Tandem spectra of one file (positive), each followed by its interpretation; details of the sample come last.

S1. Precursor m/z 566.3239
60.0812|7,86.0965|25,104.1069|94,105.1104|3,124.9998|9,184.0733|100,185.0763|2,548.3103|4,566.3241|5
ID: Ion formula C28H50NNaO7P+; adduct and structure open. Likely class: Glycerophospholipids. Confidence 0.98. Retention time: 351 s.
Peaks:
60.0812 C3H10N+
86.0965 C5H12N+
104.1069 C5H14NO+
566.3241 precursor

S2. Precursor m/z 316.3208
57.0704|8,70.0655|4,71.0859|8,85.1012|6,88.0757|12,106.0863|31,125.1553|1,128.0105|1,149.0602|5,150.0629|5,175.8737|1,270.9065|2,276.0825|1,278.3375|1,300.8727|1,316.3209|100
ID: Ion formula C19H42NO2+; adduct and structure open. Confidence 1.00. Retention time: 346 s.
Peaks:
57.0704 C4H9+
71.0859 C5H11+
85.1012 C6H13+
316.3209 precursor

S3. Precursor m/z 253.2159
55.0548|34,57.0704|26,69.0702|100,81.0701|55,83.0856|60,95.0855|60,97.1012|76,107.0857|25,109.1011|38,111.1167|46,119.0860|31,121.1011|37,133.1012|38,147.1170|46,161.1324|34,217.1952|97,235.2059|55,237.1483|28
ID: Ion formula C16H29O2+; adduct and structure open. Likely class: Fatty Acyls. Confidence 1.00. Retention time: 343 s.
Peaks:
55.0548 C4H7+
57.0704 C4H9+
69.0702 C5H9+
81.0701 C6H9+
83.0856 C6H11+
95.0855 C7H11+
97.1012 C7H13+
107.0857 C8H11+
109.1011 C8H13+
111.1167 C8H15+
119.0860 C9H11+
121.1011 C9H13+
133.1012 C10H13+
217.1952 C16H25+ (loss of 2 H2O)
235.2059 C16H27O+ (loss of H2O)

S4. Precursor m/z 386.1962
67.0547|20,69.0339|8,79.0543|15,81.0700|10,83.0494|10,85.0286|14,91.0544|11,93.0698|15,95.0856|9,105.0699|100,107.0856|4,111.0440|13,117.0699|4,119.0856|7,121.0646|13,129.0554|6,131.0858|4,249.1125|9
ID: C22H28NO5+; most likely C22H24O5 as [M+NH4]+. No structure assigned. Confidence 0.94. Retention time: 357 s.
Peaks:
67.0547 C5H7+
69.0339 C4H5O+
79.0543 C6H7+
81.0700 C6H9+
83.0494 C5H7O+
85.0286 C4H5O2+
91.0544 C7H7+
93.0698 C7H9+
95.0856 C7H11+
105.0699 C8H9+
111.0440 C6H7O2+
119.0856 C9H11+
121.0646 C8H9O+
129.0554 C6H9O3+
249.1125 C14H17O4+

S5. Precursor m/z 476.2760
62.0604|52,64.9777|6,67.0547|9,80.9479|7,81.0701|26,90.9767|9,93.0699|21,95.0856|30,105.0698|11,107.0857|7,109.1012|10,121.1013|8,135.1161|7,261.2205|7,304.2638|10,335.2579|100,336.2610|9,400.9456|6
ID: Fragments are those of a lysophosphatidylethanolamine. Mass fits LPE 18:3, C23H42NO7P, as [M+H]+. Double-bond position and branching are not determined. Retention time: 343 s.
Peaks:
62.0604 C2H8NO+
67.0547 C5H7+
81.0701 C6H9+
93.0699 C7H9+
95.0856 C7H11+
105.0698 C8H9+
107.0857 C8H11+
109.1012 C8H13+
121.1013 C9H13+
135.1161 C10H15+
261.2205 C18H29O+
304.2638 C20H34NO+
335.2579 C21H35O3+

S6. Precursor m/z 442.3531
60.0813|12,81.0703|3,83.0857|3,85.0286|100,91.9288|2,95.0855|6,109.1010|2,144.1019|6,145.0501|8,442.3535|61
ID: Level 3: CAR 18:1;O | C25H47NO5 | [M+H]+. Retention time: 372 s.
Peaks:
60.0813 C3H10N+
85.0286 C4H5O2+
95.0855 C7H11+
144.1019 C7H14NO2+
145.0501 C6H9O4+
442.3535 precursor

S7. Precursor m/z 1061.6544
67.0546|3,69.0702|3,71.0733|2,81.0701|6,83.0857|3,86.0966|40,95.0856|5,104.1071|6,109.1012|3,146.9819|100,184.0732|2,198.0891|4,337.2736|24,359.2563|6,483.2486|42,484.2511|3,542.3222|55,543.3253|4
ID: Ion formula C52H100N2NaO14P2+; adduct and structure open. Likely class: Glycerophospholipids. Confidence 0.90. Retention time: 358 s.
Peaks:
81.0701 C6H9+
86.0966 C5H12N+
95.0856 C7H11+
104.1071 C5H14NO+
146.9819 C2H5NaO4P+
359.2563 C21H36NaO3+

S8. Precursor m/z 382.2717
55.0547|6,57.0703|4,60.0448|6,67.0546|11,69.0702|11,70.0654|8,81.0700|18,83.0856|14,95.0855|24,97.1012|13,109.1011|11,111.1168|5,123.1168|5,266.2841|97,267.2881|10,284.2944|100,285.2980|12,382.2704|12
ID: C18H40NO5P, [M+H]+: SPBP 18:0;O2 or an isomer (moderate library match). Only the carbons, unsaturation and extra oxygens of the chain are known. Belongs to sphingoid base phosphate. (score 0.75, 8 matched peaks). Retention time: 344 s.
Peaks:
60.0448 C2H6NO+
81.0700 C6H9+
95.0855 C7H11+
111.1168 C8H15+
284.2944 C18H38NO+ (loss of H3PO4)
382.2704 precursor

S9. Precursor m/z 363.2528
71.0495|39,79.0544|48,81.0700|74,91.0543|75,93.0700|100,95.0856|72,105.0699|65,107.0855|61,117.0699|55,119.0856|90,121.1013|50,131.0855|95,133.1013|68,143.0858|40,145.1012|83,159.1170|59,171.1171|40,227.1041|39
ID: C22H35O4+; most likely C22H34O4 as [M+H]+. No structure assigned. Confidence 0.71. Retention time: 345 s.
Peaks:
71.0495 C4H7O+
79.0544 C6H7+
81.0700 C6H9+
91.0543 C7H7+
93.0700 C7H9+
95.0856 C7H11+
105.0699 C8H9+
107.0855 C8H11+
117.0699 C9H9+
119.0856 C9H11+
121.1013 C9H13+
131.0855 C10H11+
133.1013 C10H13+
143.0858 C11H11+
145.1012 C11H13+
159.1170 C12H15+
171.1171 C13H15+

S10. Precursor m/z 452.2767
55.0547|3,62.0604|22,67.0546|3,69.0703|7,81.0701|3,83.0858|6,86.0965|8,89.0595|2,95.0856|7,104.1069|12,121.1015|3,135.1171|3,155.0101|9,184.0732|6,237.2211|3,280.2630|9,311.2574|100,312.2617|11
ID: Ion formula C21H43NO7P+; adduct and structure open. Likely class: Glycerophospholipids. Confidence 1.00. Retention time: 349 s.
Peaks:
62.0604 C2H8NO+
69.0703 C5H9+
83.0858 C6H11+
86.0965 C5H12N+
95.0856 C7H11+
104.1069 C5H14NO+
155.0101 C3H8O5P+
184.0732 C5H15NO4P+
280.2630 C18H34NO+
311.2574 C19H35O3+

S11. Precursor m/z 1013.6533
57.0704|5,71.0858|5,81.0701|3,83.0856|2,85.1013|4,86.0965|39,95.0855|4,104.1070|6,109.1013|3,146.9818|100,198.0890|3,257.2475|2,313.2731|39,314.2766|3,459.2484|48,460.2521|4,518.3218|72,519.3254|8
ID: Ion formula C48H100N2NaO14P2+; adduct and structure open. Likely class: Glycerophospholipids. Confidence 0.96. Retention time: 370 s.
Peaks:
57.0704 C4H9+
71.0858 C5H11+
86.0965 C5H12N+
95.0855 C7H11+
104.1070 C5H14NO+
146.9818 C2H5NaO4P+
518.3218 C24H50NNaO7P+

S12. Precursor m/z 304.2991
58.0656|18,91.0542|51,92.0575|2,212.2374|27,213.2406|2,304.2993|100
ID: Benzododecinium, CCCCCCCCCCCC[N+](C)(C)Cc1ccccc1 or a close isomer (C21H38N, [M]+). Likely class: Benzene and substituted derivatives. Confidence 0.97. Retention time: 372 s.
Peaks:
58.0656 C3H8N+
91.0542 C7H7+
212.2374 C14H30N+ (loss of C7H8)
304.2993 precursor
Possible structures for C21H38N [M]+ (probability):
Benzododecinium, CCCCCCCCCCCC[N+](C)(C)Cc1ccccc1 0.97
none of these 0.03

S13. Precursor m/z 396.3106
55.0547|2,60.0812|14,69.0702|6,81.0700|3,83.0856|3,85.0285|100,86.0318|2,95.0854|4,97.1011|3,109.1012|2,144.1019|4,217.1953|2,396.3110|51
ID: Ion formula C23H42NO4+; adduct and structure open. Likely class: Fatty Acyls. Confidence 1.00. Retention time: 353 s.
Peaks:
60.0812 C3H10N+
69.0702 C5H9+
85.0285 C4H5O2+
396.3110 precursor

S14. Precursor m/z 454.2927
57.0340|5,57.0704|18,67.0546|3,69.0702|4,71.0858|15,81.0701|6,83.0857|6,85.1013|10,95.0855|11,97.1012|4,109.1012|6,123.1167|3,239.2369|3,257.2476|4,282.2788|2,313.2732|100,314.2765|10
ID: [M+H]+ of LPE 16:0, C21H44NO7P (rule-based lipid annotation). The spectrum gives chain length, not branching or attachment site. Retention time: 367 s.
Peaks:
57.0340 C3H5O+
57.0704 C4H9+
71.0858 C5H11+
81.0701 C6H9+
83.0857 C6H11+
85.1013 C6H13+
95.0855 C7H11+
109.1012 C8H13+
313.2732 C19H37O3+

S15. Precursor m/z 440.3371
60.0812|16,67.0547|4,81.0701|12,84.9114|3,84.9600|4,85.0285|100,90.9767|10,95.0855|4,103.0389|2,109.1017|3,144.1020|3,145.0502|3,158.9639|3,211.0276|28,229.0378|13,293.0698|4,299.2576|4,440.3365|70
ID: Level 3: CAR 18:2;O | C25H45NO5 | [M+H]+. The places of the oxygens and of any double bond are not determined. Retention time: 349 s.
Peaks:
60.0812 C3H10N+
67.0547 C5H7+
81.0701 C6H9+
85.0285 C4H5O2+
299.2576 C18H35O3+
440.3365 precursor

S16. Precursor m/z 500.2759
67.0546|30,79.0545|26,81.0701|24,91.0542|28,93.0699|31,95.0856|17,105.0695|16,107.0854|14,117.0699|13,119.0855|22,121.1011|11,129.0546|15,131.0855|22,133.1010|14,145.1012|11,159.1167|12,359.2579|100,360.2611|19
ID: Level 3: LPE 20:5 | C25H42NO7P | [M+H]+. Retention time: 341 s.
Peaks:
67.0546 C5H7+
79.0545 C6H7+
81.0701 C6H9+
91.0542 C7H7+
93.0699 C7H9+
95.0856 C7H11+
105.0695 C8H9+
107.0854 C8H11+
117.0699 C9H9+
119.0855 C9H11+
121.1011 C9H13+
129.0546 C6H9O3+
131.0855 C10H11+
133.1010 C10H13+
145.1012 C11H13+
159.1167 C12H15+
359.2579 C23H35O3+

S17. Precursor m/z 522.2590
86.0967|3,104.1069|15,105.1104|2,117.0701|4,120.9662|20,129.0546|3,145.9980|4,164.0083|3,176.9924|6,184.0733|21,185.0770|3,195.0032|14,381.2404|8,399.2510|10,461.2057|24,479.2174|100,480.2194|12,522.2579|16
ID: Ion formula C25H42NNaO7P+; adduct and structure open. Likely class: Glycerophospholipids. Confidence 0.97. Retention time: 345 s.
Peaks:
104.1069 C5H14NO+
176.9924 C3H7NaO5P+
195.0032 C3H9NaO6P+
461.2057 C23H35NaO6P+ (loss of C2H7NO)
479.2174 C23H37NaO7P+ (loss of C2H5N)
522.2579 precursor

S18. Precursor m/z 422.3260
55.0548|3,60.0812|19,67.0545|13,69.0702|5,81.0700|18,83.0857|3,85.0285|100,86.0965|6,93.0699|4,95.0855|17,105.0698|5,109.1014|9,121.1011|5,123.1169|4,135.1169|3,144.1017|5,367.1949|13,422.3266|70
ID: Level 3: CAR 18:3 | C25H43NO4 | [M+H]+. The chain is known only by its carbons and double bonds. Retention time: 368 s.
Peaks:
60.0812 C3H10N+
67.0545 C5H7+
69.0702 C5H9+
81.0700 C6H9+
85.0285 C4H5O2+
86.0965 C5H12N+
95.0855 C7H11+
105.0698 C8H9+
109.1014 C8H13+
121.1011 C9H13+
123.1169 C9H15+
144.1017 C7H14NO2+
422.3266 precursor

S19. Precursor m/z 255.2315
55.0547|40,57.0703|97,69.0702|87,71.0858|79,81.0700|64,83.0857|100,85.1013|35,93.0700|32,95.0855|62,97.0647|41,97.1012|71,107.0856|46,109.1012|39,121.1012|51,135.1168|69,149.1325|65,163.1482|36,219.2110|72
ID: Ion formula C16H31O2+; adduct and structure open. Likely class: Fatty Acyls. Confidence 1.00. Retention time: 365 s.
Peaks:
55.0547 C4H7+
57.0703 C4H9+
69.0702 C5H9+
71.0858 C5H11+
81.0700 C6H9+
83.0857 C6H11+
85.1013 C6H13+
93.0700 C7H9+
95.0855 C7H11+
97.0647 C6H9O+
97.1012 C7H13+
107.0856 C8H11+
109.1012 C8H13+
121.1012 C9H13+
135.1168 C10H15+
219.2110 C16H27+ (loss of 2 H2O)

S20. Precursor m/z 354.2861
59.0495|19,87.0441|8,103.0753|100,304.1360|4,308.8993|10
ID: C17H40NO6+; most likely C17H36O6 as [M+NH4]+. No structure assigned. Likely class: Organooxygen compounds. Confidence 0.92. Retention time: 346 s.
Peaks:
59.0495 C3H7O+
87.0441 C4H7O2+
103.0753 C5H11O2+
Possible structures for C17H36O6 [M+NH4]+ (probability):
CCCCOCCOCCOCOCCOCCOCCCC 0.40
none of these 0.60
